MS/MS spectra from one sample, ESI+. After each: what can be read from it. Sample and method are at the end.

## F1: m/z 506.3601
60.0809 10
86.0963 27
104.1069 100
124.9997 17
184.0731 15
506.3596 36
Likely formula C26H52NO6P ([M+H]+, ion C26H53NO6P+). (p = 0.94). Eluted at 7.4 min.
Peaks:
  m/z 506.3596 precursor
  m/z 184.0731 C5H15NO4P+
  m/z 124.9997 C2H6O4P+
  m/z 104.1069 C5H14NO+
  m/z 86.0963 C5H12N+
  m/z 60.0809 C3H10N+

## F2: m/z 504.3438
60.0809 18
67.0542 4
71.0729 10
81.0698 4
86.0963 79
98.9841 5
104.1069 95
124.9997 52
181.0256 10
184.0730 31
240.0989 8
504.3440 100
Likely formula C26H50NO6P ([M+H]+, ion C26H51NO6P+). Likely class: Glycerophospholipids. (p = 0.93). Eluted at 7.4 min.
Peaks:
  m/z 504.3440 precursor
  m/z 240.0989 C8H19NO5P+
  m/z 184.0730 C5H15NO4P+
  m/z 181.0256 C5H10O5P+
  m/z 124.9997 C2H6O4P+
  m/z 104.1069 C5H14NO+
  m/z 98.9841 H4O4P+
  m/z 86.0963 C5H12N+
  m/z 81.0698 C6H9+
  m/z 67.0542 C5H7+
  m/z 60.0809 C3H10N+

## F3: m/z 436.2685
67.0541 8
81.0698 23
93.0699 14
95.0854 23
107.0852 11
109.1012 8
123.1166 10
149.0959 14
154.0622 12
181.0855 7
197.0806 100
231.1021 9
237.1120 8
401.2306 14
Likely formula C24H34O6 ([M+NH4]+, ion C24H38NO6+). Likely class: Prenol lipids. (p = 0.98). Eluted at 7.5 min.
Peaks:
  m/z 401.2306 C24H33O5+ (loss of H2O + NH3)
  m/z 237.1120 C13H17O4+
  m/z 231.1021 C14H15O3+
  m/z 197.0806 C10H13O4+
  m/z 181.0855 C10H13O3+
  m/z 154.0622 C8H10O3+•
  m/z 149.0959 C10H13O+
  m/z 123.1166 C9H15+
  m/z 109.1012 C8H13+
  m/z 107.0852 C8H11+
  m/z 95.0854 C7H11+
  m/z 93.0699 C7H9+
  m/z 81.0698 C6H9+
  m/z 67.0541 C5H7+

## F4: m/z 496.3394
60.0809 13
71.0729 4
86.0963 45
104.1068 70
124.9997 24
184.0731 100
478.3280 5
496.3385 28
Lipid: LPC 16:0 (C24H50NO7P, [M+H]+). Branching and the place of the chain on the backbone are not determined. Eluted at 7.5 min.
Peaks:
  m/z 496.3385 precursor
  m/z 478.3280 C24H49NO6P+ (loss of H2O)
  m/z 184.0731 C5H15NO4P+
  m/z 124.9997 C2H6O4P+
  m/z 104.1068 C5H14NO+
  m/z 86.0963 C5H12N+
  m/z 60.0809 C3H10N+

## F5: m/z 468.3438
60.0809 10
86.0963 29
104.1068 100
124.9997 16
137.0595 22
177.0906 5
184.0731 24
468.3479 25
The ion is C23H51NO6P+. Likely class: Glycerophospholipids. Possibly formed in the source. (p = 1.00). Eluted at 7.5 min.
Peaks:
  m/z 468.3479 precursor
  m/z 184.0731 C5H15NO4P+
  m/z 177.0906 C11H13O2+
  m/z 137.0595 C8H9O2+
  m/z 124.9997 C2H6O4P+
  m/z 104.1068 C5H14NO+
  m/z 86.0963 C5H12N+
  m/z 60.0809 C3H10N+

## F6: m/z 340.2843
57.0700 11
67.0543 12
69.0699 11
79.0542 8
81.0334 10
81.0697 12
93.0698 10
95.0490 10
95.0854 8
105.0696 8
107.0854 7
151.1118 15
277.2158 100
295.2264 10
The ion is C20H38NO3+. (p = 1.00). Eluted at 7.4 min.
Peaks:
  m/z 295.2264 C18H31O3+ (loss of C2H7N)
  m/z 277.2158 C18H29O2+ (loss of C2H9NO)
  m/z 151.1118 C10H15O+
  m/z 107.0854 C8H11+
  m/z 105.0696 C8H9+
  m/z 95.0854 C7H11+
  m/z 95.0490 C6H7O+
  m/z 93.0698 C7H9+
  m/z 81.0697 C6H9+
  m/z 81.0334 C5H5O+
  m/z 79.0542 C6H7+
  m/z 69.0699 C5H9+
  m/z 67.0543 C5H7+
  m/z 57.0700 C4H9+

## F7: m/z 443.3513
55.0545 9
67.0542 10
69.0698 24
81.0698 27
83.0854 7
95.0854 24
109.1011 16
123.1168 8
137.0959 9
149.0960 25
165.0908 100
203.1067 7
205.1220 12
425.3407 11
The ion is C29H47O3+. (p = 1.00). Eluted at 7.4 min.
Peaks:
  m/z 425.3407 C29H45O2+ (loss of H2O)
  m/z 205.1220 C13H17O2+
  m/z 203.1067 C13H15O2+
  m/z 165.0908 C10H13O2+
  m/z 149.0960 C10H13O+
  m/z 137.0959 C9H13O+
  m/z 123.1168 C9H15+
  m/z 109.1011 C8H13+
  m/z 95.0854 C7H11+
  m/z 83.0854 C6H11+
  m/z 81.0698 C6H9+
  m/z 69.0698 C5H9+
  m/z 67.0542 C5H7+
  m/z 55.0545 C4H7+

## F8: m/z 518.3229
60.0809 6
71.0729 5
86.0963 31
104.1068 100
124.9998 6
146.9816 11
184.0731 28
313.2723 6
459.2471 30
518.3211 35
Lipid LPC 16:0 (C24H50NO7P, [M+Na]+), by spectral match. Eluted at 7.5 min.
Peaks:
  m/z 518.3211 precursor
  m/z 459.2471 C21H41NaO7P+ (loss of C3H9N)
  m/z 313.2723 C19H37O3+
  m/z 146.9816 C2H5NaO4P+
  m/z 104.1068 C5H14NO+
  m/z 86.0963 C5H12N+
  m/z 60.0809 C3H10N+

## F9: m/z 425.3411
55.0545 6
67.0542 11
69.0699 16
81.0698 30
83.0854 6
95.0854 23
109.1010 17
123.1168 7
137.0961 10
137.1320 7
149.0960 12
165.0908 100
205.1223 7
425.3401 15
The ion is C29H45O2+. Likely class: Prenol lipids. (p = 1.00). Eluted at 7.4 min.
Peaks:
  m/z 425.3401 precursor
  m/z 205.1223 C13H17O2+
  m/z 165.0908 C10H13O2+
  m/z 149.0960 C10H13O+
  m/z 137.1320 C10H17+
  m/z 137.0961 C9H13O+
  m/z 123.1168 C9H15+
  m/z 109.1010 C8H13+
  m/z 95.0854 C7H11+
  m/z 83.0854 C6H11+
  m/z 81.0698 C6H9+
  m/z 69.0699 C5H9+
  m/z 67.0542 C5H7+
  m/z 55.0545 C4H7+

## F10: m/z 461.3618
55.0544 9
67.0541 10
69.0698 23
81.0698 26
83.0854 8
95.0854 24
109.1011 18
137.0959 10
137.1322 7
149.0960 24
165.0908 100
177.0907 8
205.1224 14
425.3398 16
The ion is C29H49O4+. (p = 1.00). Eluted at 7.4 min.
Peaks:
  m/z 425.3398 C29H45O2+ (loss of 2 H2O)
  m/z 205.1224 C13H17O2+
  m/z 177.0907 C11H13O2+
  m/z 165.0908 C10H13O2+
  m/z 149.0960 C10H13O+
  m/z 137.1322 C10H17+
  m/z 137.0959 C9H13O+
  m/z 109.1011 C8H13+
  m/z 95.0854 C7H11+
  m/z 83.0854 C6H11+
  m/z 81.0698 C6H9+
  m/z 69.0698 C5H9+
  m/z 67.0541 C5H7+
  m/z 55.0544 C4H7+

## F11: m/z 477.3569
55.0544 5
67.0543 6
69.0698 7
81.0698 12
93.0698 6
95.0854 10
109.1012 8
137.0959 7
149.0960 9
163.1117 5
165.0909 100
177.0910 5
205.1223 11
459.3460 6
The ion is C29H49O5+. (p = 1.00). Eluted at 7.4 min.
Peaks:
  m/z 459.3460 C29H47O4+ (loss of H2O)
  m/z 205.1223 C13H17O2+
  m/z 177.0910 C11H13O2+
  m/z 165.0909 C10H13O2+
  m/z 163.1117 C11H15O+
  m/z 149.0960 C10H13O+
  m/z 137.0959 C9H13O+
  m/z 109.1012 C8H13+
  m/z 95.0854 C7H11+
  m/z 93.0698 C7H9+
  m/z 81.0698 C6H9+
  m/z 69.0698 C5H9+
  m/z 67.0543 C5H7+
  m/z 55.0544 C4H7+

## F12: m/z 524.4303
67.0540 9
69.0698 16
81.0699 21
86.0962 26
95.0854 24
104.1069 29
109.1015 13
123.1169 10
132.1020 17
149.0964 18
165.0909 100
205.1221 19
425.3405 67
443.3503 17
The ion is C31H58NO5+. (p = 0.96). Eluted at 7.4 min.
Peaks:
  m/z 443.3503 C29H47O3+ (loss of C2H11NO2)
  m/z 425.3405 C29H45O2+ (loss of C2H13NO3)
  m/z 205.1221 C13H17O2+
  m/z 165.0909 C10H13O2+
  m/z 149.0964 C10H13O+
  m/z 123.1169 C9H15+
  m/z 109.1015 C8H13+
  m/z 95.0854 C7H11+
  m/z 81.0699 C6H9+
  m/z 69.0698 C5H9+
  m/z 67.0540 C5H7+

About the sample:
Sample origin: Mus musculus
Acquired on: Q Exactive
Data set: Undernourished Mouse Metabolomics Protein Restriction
